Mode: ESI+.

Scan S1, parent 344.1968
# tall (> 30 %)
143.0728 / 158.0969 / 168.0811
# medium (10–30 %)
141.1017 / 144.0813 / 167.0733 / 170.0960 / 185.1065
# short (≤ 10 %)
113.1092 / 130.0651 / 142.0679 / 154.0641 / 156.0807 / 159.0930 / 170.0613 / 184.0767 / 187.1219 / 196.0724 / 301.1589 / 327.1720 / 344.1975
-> Ion C19H26N3O3+, likely [M+H]+ of C19H25N3O3; structure open. Eluted at 828 s.
Ranked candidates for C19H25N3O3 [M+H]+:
CC(C)CC(NC(=O)C1Cc2c([nH]c3ccccc23)C(C)N1)C(=O)O (in silico) 0.08
CCC(C)C(NC(=O)C1Cc2c([nH]c3ccccc23)C(C)N1)C(=O)O (in silico) 0.05
not listed 0.87
Annotated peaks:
m/z 130.0651 C9H8N+
m/z 141.1017 C7H13N2O+
m/z 143.0728 C10H9N+•
m/z 144.0813 C10H10N+
m/z 156.0807 C11H10N+ (C8H16N2O3 lost)
m/z 158.0969 C11H12N+ (C8H14N2O3 lost)
m/z 167.0733 C12H9N+•
m/z 168.0811 C12H10N+ (C7H16N2O3 lost)
m/z 170.0613 C11H8NO+ (C8H18N2O2 lost)
m/z 170.0960 C12H12N+ (C7H14N2O3 lost)
m/z 184.0767 C12H10NO+ (C7H16N2O2 lost)
m/z 196.0724 C8H10N3O3+ (C11H16 lost)
m/z 327.1720 C19H23N2O3+ (NH3 lost)
m/z 344.1975 C19H26N3O3+ (precursor)

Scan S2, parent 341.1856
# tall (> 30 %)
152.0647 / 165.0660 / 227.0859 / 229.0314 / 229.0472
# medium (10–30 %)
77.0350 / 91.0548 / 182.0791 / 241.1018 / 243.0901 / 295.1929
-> No annotation. Eluted at 880 s.

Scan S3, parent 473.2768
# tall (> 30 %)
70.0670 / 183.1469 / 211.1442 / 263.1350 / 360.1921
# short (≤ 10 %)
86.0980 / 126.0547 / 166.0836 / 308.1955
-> Ion C25H37N4O5+, likely [M+H]+ of C25H36N4O5; structure open. Eluted at 804 s.
Ranked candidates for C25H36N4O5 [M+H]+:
CCC(C)C(N)C(=O)N1CCCC1C(=O)N1CCCC1C(=O)NC(Cc1ccccc1)C(=O)O (in silico) 0.06
CC(C)CC(N)C(=O)N1CCCC1C(=O)N1CCCC1C(=O)NC(Cc1ccccc1)C(=O)O (in silico) 0.05
not listed 0.89
Annotated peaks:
m/z 126.0547 C6H8NO2+
m/z 211.1442 C11H19N2O2+
m/z 263.1350 C9H19N4O5+
m/z 360.1921 C19H26N3O4+ (C6H11NO lost)

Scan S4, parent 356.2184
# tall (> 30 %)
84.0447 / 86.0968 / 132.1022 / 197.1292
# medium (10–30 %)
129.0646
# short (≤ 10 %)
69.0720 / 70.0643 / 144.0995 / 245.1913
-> Ion formula C17H30N3O5+; adduct and structure open. Eluted at 780 s.
Annotated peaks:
m/z 84.0447 C4H6NO+
m/z 86.0968 C5H12N+
m/z 132.1022 C6H14NO2+
m/z 197.1292 C10H17N2O2+ (C7H13NO3 lost)

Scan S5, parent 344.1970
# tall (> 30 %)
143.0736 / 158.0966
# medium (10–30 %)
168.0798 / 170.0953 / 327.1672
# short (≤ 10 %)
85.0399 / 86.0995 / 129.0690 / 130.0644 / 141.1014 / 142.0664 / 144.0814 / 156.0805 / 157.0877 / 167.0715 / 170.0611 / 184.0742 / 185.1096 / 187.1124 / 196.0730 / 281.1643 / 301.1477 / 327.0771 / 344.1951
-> Ion C19H26N3O3+, likely [M+H]+ of C19H25N3O3; structure open. Eluted at 778 s.
Ranked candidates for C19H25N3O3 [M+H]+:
CC(C)CC(NC(=O)C1Cc2c([nH]c3ccccc23)C(C)N1)C(=O)O (in silico) 0.08
CCC(C)C(NC(=O)C1Cc2c([nH]c3ccccc23)C(C)N1)C(=O)O (in silico) 0.05
not listed 0.87
Annotated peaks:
m/z 130.0644 C9H8N+
m/z 143.0736 C10H9N+•
m/z 144.0814 C10H10N+
m/z 156.0805 C11H10N+ (C8H16N2O3 lost)
m/z 158.0966 C11H12N+ (C8H14N2O3 lost)
m/z 167.0715 C9H11O3+ (C10H15N3 lost)
m/z 170.0611 C11H8NO+ (C8H18N2O2 lost)
m/z 187.1124 C13H15O+ (C6H11N3O2 lost)
m/z 196.0730 C8H10N3O3+ (C11H16 lost)
m/z 281.1643 C18H21N2O+ (CH5NO2 lost)
m/z 344.1951 C19H26N3O3+ (precursor)

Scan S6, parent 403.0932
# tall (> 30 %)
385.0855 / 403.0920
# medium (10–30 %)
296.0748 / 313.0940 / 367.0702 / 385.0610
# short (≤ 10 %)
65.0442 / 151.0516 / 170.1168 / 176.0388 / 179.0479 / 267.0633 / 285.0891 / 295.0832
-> Not annotated. Eluted at 804 s.

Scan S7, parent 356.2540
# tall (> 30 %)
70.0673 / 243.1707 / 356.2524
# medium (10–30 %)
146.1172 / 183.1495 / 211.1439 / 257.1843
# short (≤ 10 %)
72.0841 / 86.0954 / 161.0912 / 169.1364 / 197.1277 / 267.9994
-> Ion C18H34N3O4+, likely [M+H]+ of C18H33N3O4; structure open. Eluted at 869 s.
Annotated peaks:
m/z 146.1172 C7H16NO2+
m/z 183.1495 C10H19N2O+ (C8H15NO3 lost)
m/z 197.1277 C10H17N2O2+ (C8H17NO2 lost)
m/z 211.1439 C11H19N2O2+ (C7H15NO2 lost)
m/z 243.1707 C12H23N2O3+ (C6H11NO lost)
m/z 356.2524 C18H34N3O4+ (precursor)

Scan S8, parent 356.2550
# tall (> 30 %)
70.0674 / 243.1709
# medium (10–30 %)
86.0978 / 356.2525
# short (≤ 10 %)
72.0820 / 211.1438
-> Ion C18H34N3O4+, likely [M+H]+ of C18H33N3O4; structure open. Eluted at 849 s.
Annotated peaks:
m/z 211.1438 C11H19N2O2+ (C7H15NO2 lost)
m/z 243.1709 C12H23N2O3+ (C6H11NO lost)
m/z 356.2525 C18H34N3O4+ (precursor)

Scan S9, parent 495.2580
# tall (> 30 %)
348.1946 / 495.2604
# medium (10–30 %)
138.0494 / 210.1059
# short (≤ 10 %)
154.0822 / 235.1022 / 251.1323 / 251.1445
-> Ion C25H36N4NaO5+, likely [M+Na]+ of C25H36N4O5; structure open. Likely class: Polypeptides. Another ion of the same compound would help confirm this. Eluted at 803 s.
Annotated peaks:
m/z 154.0822 C3H12N3O4+
m/z 235.1022 C5H16N4NaO5+
m/z 251.1445 C18H19O+
m/z 495.2604 C25H36N4NaO5+ (precursor)

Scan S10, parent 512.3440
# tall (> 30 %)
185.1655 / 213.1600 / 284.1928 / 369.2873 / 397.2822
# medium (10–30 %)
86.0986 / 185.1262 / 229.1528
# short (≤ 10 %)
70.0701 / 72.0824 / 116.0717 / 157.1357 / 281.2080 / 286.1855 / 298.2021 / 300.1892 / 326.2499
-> Ion C25H46N5O6+, likely [M+H]+ of C25H45N5O6; structure open. Eluted at 817 s.
Ranked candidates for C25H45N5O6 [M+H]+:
CCC(C)C(NC(=O)C(C)NC(=O)C(NC(=O)C(N)CC(C)C)C(C)C)C(=O)N1CCCC1C(=O)O (in silico) 0.07
CCC(C)C(N)C(=O)NC(C(=O)NC(C)C(=O)NC(C(=O)N1CCCC1C(=O)O)C(C)CC)C(C)C (in silico) 0.04
not listed 0.89
Annotated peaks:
m/z 116.0717 C5H10NO2+
m/z 185.1655 C10H21N2O+
m/z 213.1600 C11H21N2O2+
m/z 281.2080 C12H29N2O5+
m/z 284.1928 C9H26N5O5+
m/z 298.2021 C16H28NO4+
m/z 300.1892 C9H26N5O6+
m/z 326.2499 C22H32NO+ (C3H14N4O5 lost)
m/z 369.2873 C19H37N4O3+ (C6H9NO3 lost)
m/z 397.2822 C20H37N4O4+ (C5H9NO2 lost)

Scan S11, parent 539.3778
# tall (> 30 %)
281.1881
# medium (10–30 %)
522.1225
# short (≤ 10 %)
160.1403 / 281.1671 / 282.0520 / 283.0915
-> Ion formula C26H52N4NaO6+; adduct and structure open. Another ion of the same compound would help confirm this. Eluted at 797 s.

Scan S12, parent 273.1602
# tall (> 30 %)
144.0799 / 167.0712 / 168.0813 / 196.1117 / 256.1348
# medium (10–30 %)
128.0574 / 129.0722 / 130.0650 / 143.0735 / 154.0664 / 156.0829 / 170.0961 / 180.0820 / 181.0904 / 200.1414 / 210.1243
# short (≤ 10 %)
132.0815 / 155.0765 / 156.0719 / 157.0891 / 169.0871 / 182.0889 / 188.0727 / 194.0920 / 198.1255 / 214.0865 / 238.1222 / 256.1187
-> Ion C16H21N2O2+, likely [M+H]+ of C16H20N2O2; structure open. Eluted at 810 s.
Ranked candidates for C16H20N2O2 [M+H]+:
CC(C)CC1NC(C(=O)O)Cc2c1[nH]c1ccccc21 0.12
CCCCC1NC(C(=O)O)Cc2c1[nH]c1ccccc21 0.06
CC(C)=CCc1[nH]c2ccccc2c1CC(N)C(=O)O 0.04
not listed 0.78
Annotated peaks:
m/z 130.0650 C9H8N+ (C7H13NO2 lost)
m/z 132.0815 C9H10N+ (C7H11NO2 lost)
m/z 143.0735 C10H9N+•
m/z 168.0813 C12H10N+ (C4H11NO2 lost)
m/z 170.0961 C12H12N+ (C4H9NO2 lost)
m/z 180.0820 C13H10N+ (C3H11NO2 lost)
m/z 196.1117 C14H14N+ (C2H7NO2 lost)
m/z 214.0865 C13H12NO2+ (C3H9N lost)
m/z 238.1222 C16H16NO+ (H2O + NH3 lost)
m/z 256.1348 C16H18NO2+ (NH3 lost)

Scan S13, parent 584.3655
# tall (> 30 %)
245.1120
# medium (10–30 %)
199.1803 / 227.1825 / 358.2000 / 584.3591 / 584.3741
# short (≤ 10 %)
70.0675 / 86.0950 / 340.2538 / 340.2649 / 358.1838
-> Ion C28H50N5O8+, likely [M+H]+ of C28H49N5O8; structure open. Eluted at 778 s.
Annotated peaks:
m/z 199.1803 C11H23N2O+
m/z 245.1120 C8H15N5O4+•
m/z 340.2649 C23H34NO+
m/z 358.2000 C18H30O7+•

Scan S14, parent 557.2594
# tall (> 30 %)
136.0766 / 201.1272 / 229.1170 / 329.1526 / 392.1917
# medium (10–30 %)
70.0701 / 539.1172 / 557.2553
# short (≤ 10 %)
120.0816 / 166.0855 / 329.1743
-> Ion C28H37N4O8+, likely [M+H]+ of C28H36N4O8; structure open. Eluted at 855 s.
Ranked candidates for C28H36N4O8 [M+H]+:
CC(C)C(N)C(=O)NC(CCC(=O)O)C(=O)NC(Cc1ccc(O)cc1)C(=O)NC(Cc1ccccc1)C(=O)O 0.23
not listed 0.77
Annotated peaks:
m/z 120.0816 C8H10N+
m/z 136.0766 C8H10NO+
m/z 201.1272 C14H17O+
m/z 329.1743 C20H25O4+
m/z 392.1917 C15H28N4O8+•
m/z 557.2553 C28H37N4O8+ (precursor)

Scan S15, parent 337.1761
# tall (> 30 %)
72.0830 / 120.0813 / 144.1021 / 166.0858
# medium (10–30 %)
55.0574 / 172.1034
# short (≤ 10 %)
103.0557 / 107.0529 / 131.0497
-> Ion C17H25N2O5+, likely [M+H]+ of C17H24N2O5; structure open. Eluted at 838 s.
Ranked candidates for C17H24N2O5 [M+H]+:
CC(O)C(=O)NC(C(=O)NC(Cc1ccccc1)C(=O)O)C(C)C (in silico) 0.22
not listed 0.78
Annotated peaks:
m/z 120.0813 C8H10N+
m/z 131.0497 C9H7O+
m/z 144.1021 C7H14NO2+ (C10H11NO3 lost)
m/z 166.0858 C9H12NO2+ (C8H13NO3 lost)

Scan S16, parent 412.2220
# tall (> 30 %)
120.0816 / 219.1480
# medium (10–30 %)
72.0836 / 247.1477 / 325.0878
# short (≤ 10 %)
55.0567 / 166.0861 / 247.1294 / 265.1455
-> Ion C23H30N3O4+, likely [M+H]+ of C23H29N3O4; structure open. Eluted at 867 s.
Ranked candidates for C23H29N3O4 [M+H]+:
Val-Phe-Phe, CC(C)C(N)C(=O)NC(Cc1ccccc1)C(=O)NC(Cc1ccccc1)C(=O)O 0.30
Phe-Val-Phe, CC(C)C(NC(=O)C(N)Cc1ccccc1)C(=O)NC(Cc1ccccc1)C(=O)O 0.04
not listed 0.66
Annotated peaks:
m/z 120.0816 C8H10N+
m/z 166.0861 C9H12NO2+
m/z 247.1477 C19H19+ (C4H11N3O4 lost)

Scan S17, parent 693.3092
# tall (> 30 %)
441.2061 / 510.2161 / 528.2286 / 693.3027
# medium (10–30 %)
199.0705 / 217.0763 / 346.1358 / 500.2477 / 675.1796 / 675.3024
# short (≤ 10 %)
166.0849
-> Ion C38H39F2N8O3+; neutral C38H38F2N8O3, RDBE 23; structure open. Eluted at 800 s.
Annotated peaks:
m/z 675.3024 C38H37F2N8O2+ (H2O lost)

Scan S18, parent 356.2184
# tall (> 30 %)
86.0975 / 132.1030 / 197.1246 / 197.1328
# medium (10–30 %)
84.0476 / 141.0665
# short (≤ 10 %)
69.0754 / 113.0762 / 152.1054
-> Ion formula C17H30N3O5+; adduct and structure open. Eluted at 839 s.
Annotated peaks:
m/z 86.0975 C5H12N+
m/z 132.1030 C6H14NO2+
m/z 141.0665 C6H9N2O2+
m/z 197.1328 C15H17+ (C2H13N3O5 lost)

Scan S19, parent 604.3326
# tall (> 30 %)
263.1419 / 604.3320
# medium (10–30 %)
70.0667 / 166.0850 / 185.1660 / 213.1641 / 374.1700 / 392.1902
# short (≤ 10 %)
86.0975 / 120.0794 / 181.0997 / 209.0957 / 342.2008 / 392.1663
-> Ion C30H46N5O8+, likely [M+H]+ of C30H45N5O8; structure open. Eluted at 812 s.
Annotated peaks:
m/z 86.0975 C5H12N+
m/z 166.0850 C7H10N4O+•
m/z 185.1660 C10H21N2O+
m/z 209.0957 C15H13O+
m/z 213.1641 C16H21+
m/z 263.1419 C17H17N3+•
m/z 374.1700 C19H24N3O5+
m/z 392.1902 C15H28N4O8+•
m/z 604.3320 C30H46N5O8+ (precursor)

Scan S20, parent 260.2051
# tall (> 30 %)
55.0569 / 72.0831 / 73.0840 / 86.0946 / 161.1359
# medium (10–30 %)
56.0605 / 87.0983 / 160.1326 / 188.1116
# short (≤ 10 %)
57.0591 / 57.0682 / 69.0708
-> No confident match or formula. Eluted at 798 s.

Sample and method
Source given for the study: vinegar
Acquired on: Agilent 5977B,  TripleTOF5600
This injection: material: commercial vinegar
Study: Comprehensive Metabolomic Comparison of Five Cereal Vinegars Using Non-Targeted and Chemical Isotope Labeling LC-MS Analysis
Tags: GC-MS, LC-MS
Repository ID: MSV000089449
